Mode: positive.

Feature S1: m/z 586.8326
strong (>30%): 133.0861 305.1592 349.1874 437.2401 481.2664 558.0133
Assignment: Unknown. Elutes at 4.3 min.

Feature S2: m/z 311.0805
strong (>30%): 108.0443 [C6H6NO+] 156.0109 [C6H6NO2S+ (loss of C6H9N3O2)] 156.0765 [C6H10N3O2+ (loss of C6H5NO2S)]
medium (5-30%): 92.0495 [C6H6N+] 154.0610 [C6H8N3O2+ (loss of C6H7NO2S)] 155.0682 157.0784 173.0577 218.0223 [C6H8N3O4S+ (loss of C6H7N)] 245.1030 [C12H13N4O2+ (loss of H2O2S)] 311.0802 [C12H15N4O4S+ precursor]
weak (<5%): 127.0498 141.0526 157.0486 230.0790
Assignment: Composition C12H15N4O4S+; not identified further. Likely class: Benzene and substituted derivatives. Elutes at 4.4 min.

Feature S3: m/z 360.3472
strong (>30%): 360.3470 [C21H46NO3+ precursor]
medium (5-30%): 102.0910 [C5H12NO+] 164.1278 [C7H18NO3+ (loss of C14H28)]
weak (<5%): 102.0657 103.0977 146.1162 162.1098 165.1302 240.2668 [C16H34N+ (loss of C5H12O3)] 254.2862 272.2951 [C17H38NO+ (loss of C4H8O2)] 273.2999 316.3197 [C19H42NO2+ (loss of C2H4O)] 317.3257
Assignment: Likely formula C21H46NO3 ([M]+, ion C21H46NO3+). Likely class: Organonitrogen compounds. Elutes at 6.5 min.
Ranked candidates for C21H46NO3 [M]+: CCCCCCCCCCCCCC[N+](C)(CCO)CCOCCO (in silico) (17%); something else (83%)

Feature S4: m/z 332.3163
strong (>30%): 332.3161 [C19H42NO3+ precursor]
medium (5-30%): 102.0912 [C5H12NO+] 164.1276 [C7H18NO3+ (loss of C12H24)] 244.2627 [C15H34NO+ (loss of C4H8O2)]
weak (<5%): 100.0751 103.0939 132.1016 [C6H14NO2+] 146.1178 [C7H16NO2+ (loss of C12H26O)] 162.1115 [C7H16NO3+ (loss of C12H26)] 165.1295 212.2366 [C14H30N+ (loss of C5H12O3)] 226.2537 [C15H32N+ (loss of C4H10O3)] 227.2591 242.2483 [C15H32NO+ (loss of C4H10O2)] 245.2678 288.2906 [C17H38NO2+ (loss of C2H4O)]
Assignment: Likely formula C19H42NO3 ([M]+, ion C19H42NO3+). Likely class: Organonitrogen compounds. Elutes at 5.8 min.
Ranked candidates for C19H42NO3 [M]+: CCCCCCCCCCCC[N+](C)(CCO)CCOCCO (in silico) (19%); dodecyl-bis(2-hydroxyethyl)-(3-hydroxypropyl)azanium, CCCCCCCCCCCC[N+](CCO)(CCO)CCCO (4%); something else (77%)

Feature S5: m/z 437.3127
strong (>30%): 88.0761 [C4H10NO+] 350.2437 [C19H32N3O3+ (loss of C4H9NO)]
medium (5-30%): 114.0548 [C5H8NO2+] 131.0811 [C5H11N2O2+] 307.2382 [C18H31N2O2+ (loss of C5H10N2O2)] 351.2473
weak (<5%): 89.0794 437.3123 [C23H41N4O4+ precursor]
Assignment: Likely formula C23H40N4O4 ([M+H]+, ion C23H41N4O4+). Likely class: Oxazinanes. Elutes at 5.0 min.
Ranked candidates for C23H40N4O4 [M+H]+: O=C(NC1CCC(CC2CCC(NC(=O)N3CCOCC3)CC2)CC1)N1CCOCC1 (in silico) (22%); something else (78%)

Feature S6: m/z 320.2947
strong (>30%): 91.0546 [C7H7+] 183.1739 [C12H23O+ (loss of C9H15N)] 320.2949 [C21H38NO+ precursor]
medium (5-30%): 123.1181 141.1271 [C9H17O+ (loss of C12H21N)] 184.1763 209.1497 212.2386 226.2154 [C14H28NO+ (loss of C7H10)] 228.2333 318.2794
weak (<5%): 71.0513 81.0698 [C6H9+] 92.0585 109.1025
Assignment: Composition C21H38NO+; not identified further. Likely class: Benzene and substituted derivatives. Elutes at 6.1 min.

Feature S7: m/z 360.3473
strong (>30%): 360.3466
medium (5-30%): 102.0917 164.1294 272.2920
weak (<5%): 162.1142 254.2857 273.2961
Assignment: No confident match or formula. Elutes at 6.5 min.

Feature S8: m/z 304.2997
strong (>30%): 91.0545 [C7H7+] 212.2369 [C14H30N+ (loss of C7H8)] 304.2997 [C21H38N+ precursor]
medium (5-30%): 92.0579 213.2401
Assignment: [M]+ of C21H38N: Benzododecinium, CCCCCCCCCCCC[N+](C)(C)Cc1ccccc1, or an isomer much like it. Elutes at 6.9 min.
Ranked candidates for C21H38N [M]+: Benzododecinium, CCCCCCCCCCCC[N+](C)(C)Cc1ccccc1 (97%); something else (3%)

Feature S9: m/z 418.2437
strong (>30%): 111.0441 [C6H7O2+] 129.0542 [C6H9O3+] 183.1017 [C10H15O3+] 201.1116 [C10H17O4+]
medium (5-30%): 101.0592 [C5H9O2+] 147.0625 202.1150 255.1589 [C14H23O4+ (loss of C6H13NO4)] 401.2173 [C20H33O8+ (loss of NH3)]
weak (<5%): 130.0583 402.2224
Assignment: Level 3: C20H32O8 | [M+NH4]+ | (AA-BD)2 cylic or isomer | O=C1CCCCC(=O)OCCCCOC(=O)CCCCC(=O)OCCCCO1. Elutes at 6.1 min.

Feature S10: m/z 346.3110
strong (>30%): 211.2048 [C14H27O+ (loss of C9H13N)]
medium (5-30%): 91.0539 [C7H7+] 212.2085 254.2461 [C16H32NO+ (loss of C7H8)]
weak (<5%): 95.0858 [C7H11+] 109.1022
Assignment: Likely formula C23H40NO ([M]+, ion C23H40NO+). Likely class: Benzene and substituted derivatives. Elutes at 6.8 min.
Ranked candidates for C23H40NO [M]+: CCCCCCCCCCC(=O)CCC[N+](C)(C)Cc1ccccc1 (in silico) (17%); something else (83%)

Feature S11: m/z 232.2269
strong (>30%): 120.1019 [C5H14NO2+ (loss of C8H16)] 232.2272 [C13H30NO2+ precursor]
medium (5-30%): 102.0918 [C5H12NO+ (loss of C8H18O)] 156.1742 [C10H22N+ (loss of C3H8O2)] 188.2014 [C11H26NO+ (loss of C2H4O)]
weak (<5%): 88.0757 [C4H10NO+ (loss of C9H20O)] 103.0939 118.0867 [C5H12NO2+ (loss of C8H18)] 121.1038 144.1731 156.1503 170.1915 186.1842 [C11H24NO+ (loss of C2H6O)] 189.2063
Assignment: Likely formula C13H30NO2 ([M]+, ion C13H30NO2+). Elutes at 4.2 min.
Ranked candidates for C13H30NO2 [M]+: bis(2-hydroxyethyl)-methyl-octylazanium, CCCCCCCC[N+](C)(CCO)CCO (42%); something else (58%)

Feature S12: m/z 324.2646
strong (>30%): 88.0761 [C4H10NO+] 237.1961 [C14H25N2O+ (loss of C4H9NO)] 307.2371 [C18H31N2O2+ (loss of NH3)]
medium (5-30%): 70.0654 [C4H8N+] 81.0703 [C6H9+] 89.0791 95.0859 [C7H11+] 114.0551 [C5H8NO2+] 121.1012 [C9H13+] 131.0809 [C5H11N2O2+ (loss of C13H23N)] 135.1162 [C10H15+ (loss of C8H19N3O2)] 177.1639 [C13H21+ (loss of C5H13N3O2)] 220.1692 [C14H22NO+ (loss of C4H12N2O)] 238.1956 308.2367 324.2634 [C18H34N3O2+ precursor]
weak (<5%): 67.0542 109.1014 [C8H13+]
Assignment: Likely formula C18H33N3O2 ([M+H]+, ion C18H34N3O2+). Likely class: Oxazinanes. Elutes at 3.7 min.
Ranked candidates for C18H33N3O2 [M+H]+: NC1CCC(CC2CCC(NC(=O)N3CCOCC3)CC2)CC1 (in silico) (10%); something else (90%)

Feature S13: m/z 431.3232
strong (>30%): 143.1177 [C7H15N2O+]
medium (5-30%): 100.1121 [C6H14N+] 117.1391 [C6H17N2+] 144.1198 161.1284 [C7H17N2O2+] 203.1748 [C10H23N2O2+] 285.2265 [C14H29N4O2+ (loss of C7H14O3)] 311.2080 [C17H29NO4+•] 345.2854 [C17H37N4O3+ (loss of C4H6O2)]
weak (<5%): 126.0905 [C7H12NO+] 204.1779 371.2626
Assignment: Likely formula C21H42N4O5 ([M+H]+, ion C21H43N4O5+). Elutes at 5.8 min.

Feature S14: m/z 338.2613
strong (>30%): 91.0544 [C7H7+] 210.2211 [C14H28N+ (loss of C7H9Cl)] 246.1983 [C14H29ClN+ (loss of C7H8)] 338.2602 [C21H37ClN+ precursor]
medium (5-30%): 92.0581 212.2385 247.2019 248.1945 302.2838 [C21H36N+ (loss of HCl)]
weak (<5%): 211.2247 213.2380
Assignment: Composition C21H37ClN+; not identified further. Likely class: Benzene and substituted derivatives. Elutes at 6.8 min.

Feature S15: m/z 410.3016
strong (>30%): 88.0760 [C4H10NO+]
medium (5-30%): 95.0860 [C7H11+] 114.0552 [C5H8NO2+] 131.0816 [C5H11N2O2+] 135.1168 [C10H15+] 177.1628 [C13H21+] 237.1945 [C14H25N2O+ (loss of C8H15NO3)] 238.1794 [C14H24NO2+ (loss of C8H16N2O2)] 281.1841 [C15H25N2O3+ (loss of C7H15NO)] 307.2381 [C18H31N2O2+ (loss of C4H9NO2)] 350.2442 [C19H32N3O3+ (loss of C3H8O)]
weak (<5%): 81.0714 89.0793 121.1016 308.2415 351.2463 368.2573 410.3009 [C22H40N3O4+ precursor]
Assignment: Likely formula C22H39N3O4 ([M+H]+, ion C22H40N3O4+). Likely class: Oxazinanes. Elutes at 6.1 min.
Ranked candidates for C22H39N3O4 [M+H]+: CC(C)OC(=O)NC1CCC(CC2CCC(NC(=O)N3CCOCC3)CC2)CC1 (in silico) (15%); something else (85%)

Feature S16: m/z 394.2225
strong (>30%): 135.0802 [C9H11O+] 209.1159 [C12H17O3+ (loss of C9H15NO3)]
medium (5-30%): 136.0819 171.0582 174.0627 180.0609 189.0653 193.0709 [C7H13O6+] 199.0714 202.0782 208.0761 [C14H10NO+ (loss of C7H22O5)] 210.1214 217.0808
weak (<5%): 107.0506 161.0945 162.0523 191.1034 198.0730
Assignment: Composition C21H32NO6+; not identified further. Likely class: Benzene and substituted derivatives. Elutes at 4.8 min.

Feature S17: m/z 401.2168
strong (>30%): 101.0599 [C5H9O2+] 111.0440 [C6H7O2+] 129.0544 [C6H9O3+] 183.1011 [C10H15O3+] 201.1117 [C10H17O4+]
medium (5-30%): 83.0499 [C5H7O+] 112.0466 130.0580 147.0647 [C6H11O4+] 202.1151
weak (<5%): 102.0634 184.1073 255.1604
Assignment: Composition C20H33O8+; not identified further. Likely class: Carboxylic acids and derivatives. Elutes at 6.1 min.

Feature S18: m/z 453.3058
strong (>30%): 281.2284 367.2658 [C17H36N4NaO3+ (loss of C4H6O2)] 453.3021 [C21H42N4NaO5+ precursor]
medium (5-30%): 225.1527 251.1361 368.2751
weak (<5%): 282.2421 [C17H32NO2+ (loss of C4H10N3NaO3)]
Assignment: Likely formula C21H42N4O5 ([M+Na]+, ion C21H42N4NaO5+). Elutes at 5.8 min.

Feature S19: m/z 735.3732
strong (>30%): 135.0802 [C9H11O+] 209.1174 [C12H17O3+]
medium (5-30%): 173.0948 [C12H13O+] 191.1060 [C12H15O2+] 210.1217 399.2253 567.2963 [C33H43O8+ (loss of C9H12O3)] 568.2963 644.0105
weak (<5%): 622.0335
Assignment: Likely formula C42H54O11 ([M+H]+, ion C42H55O11+). Elutes at 6.1 min.
Ranked candidates for C42H54O11 [M+H]+: CC(C)(c1ccc(OCC(O)CO)cc1)c1ccc(OCC(O)COCC(O)COc2ccc(C(C)(C)c3ccc(OCC(O)CO)cc3)cc2)cc1 (in silico) (20%); CC(C)(c1ccc(OCC(O)CO)cc1)c1ccc(OCC(O)COC(CO)COc2ccc(C(C)(C)c3ccc(OCC(O)CO)cc3)cc2)cc1 (12%); something else (68%)

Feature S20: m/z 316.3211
strong (>30%): 316.3208 [C19H42NO2+ precursor]
medium (5-30%): 102.0914 [C5H12NO+] 120.1016 [C5H14NO2+ (loss of C14H28)] 272.2943 [C17H38NO+ (loss of C2H4O)]
weak (<5%): 88.0756 103.0952 118.0856 [C5H12NO2+ (loss of C14H30)] 121.1038 149.0593 240.2685 [C16H34N+ (loss of C3H8O2)] 254.2839 [C17H36N+ (loss of C2H6O2)] 270.2785 [C17H36NO+ (loss of C2H6O)] 273.2976
Assignment: Likely formula C19H42NO2 ([M]+, ion C19H42NO2+). Likely class: Organonitrogen compounds. Elutes at 6.5 min.
Ranked candidates for C19H42NO2 [M]+: bis(2-hydroxyethyl)-methyl-tetradecylazanium, CCCCCCCCCCCCCC[N+](C)(CCO)CCO (45%); something else (55%)

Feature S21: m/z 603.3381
strong (>30%): 125.0955 [C8H13O+] 171.1014 [C9H15O3+] 189.1117 [C9H17O4+] 227.1274 [C12H19O4+] 397.2225 [C21H33O7+] 415.2328 [C21H35O8+ (loss of C9H16O4)]
medium (5-30%): 97.1005 [C7H13+] 135.0799 [C9H11O+] 153.0907 [C9H13O2+] 172.1043 228.1316 245.1383 [C12H21O5+] 379.2128 [C21H31O6+] 398.2262 416.2393 [C21H36O8+•] 549.3055 [C30H45O9+ (loss of 3 H2O)] 567.3145 [C30H47O10+ (loss of 2 H2O)] 568.3208 585.3234 [C30H49O11+ (loss of H2O)] 586.3354
weak (<5%): 107.0863 126.0992 143.1064 190.1136 380.2147 417.2352
Assignment: Ion formula probably C30H51O12+. Elutes at 6.3 min.

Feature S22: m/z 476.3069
strong (>30%): 89.0608 133.0860 [C6H13O3+] 216.1243 260.1141 [C11H18NO6+]
medium (5-30%): 123.1160 [C9H15+] 177.1099 203.0569 261.1211 459.2853
Assignment: Composition C20H46NO11+; not identified further. Likely class: Organooxygen compounds. Elutes at 3.6 min.

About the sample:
Source given for the study: food metagenome
Instrument: maXis
Food category: food_source_plant
Setting: solid material, frozen
Material: Wheat_raw
Extract: ethanol-water (19:1)
Method: C18 reverse phase UHPLC, ESI positive, Bruker maXis impact HD
Study: GFOP - Food - Beverage - Data set 1
MassIVE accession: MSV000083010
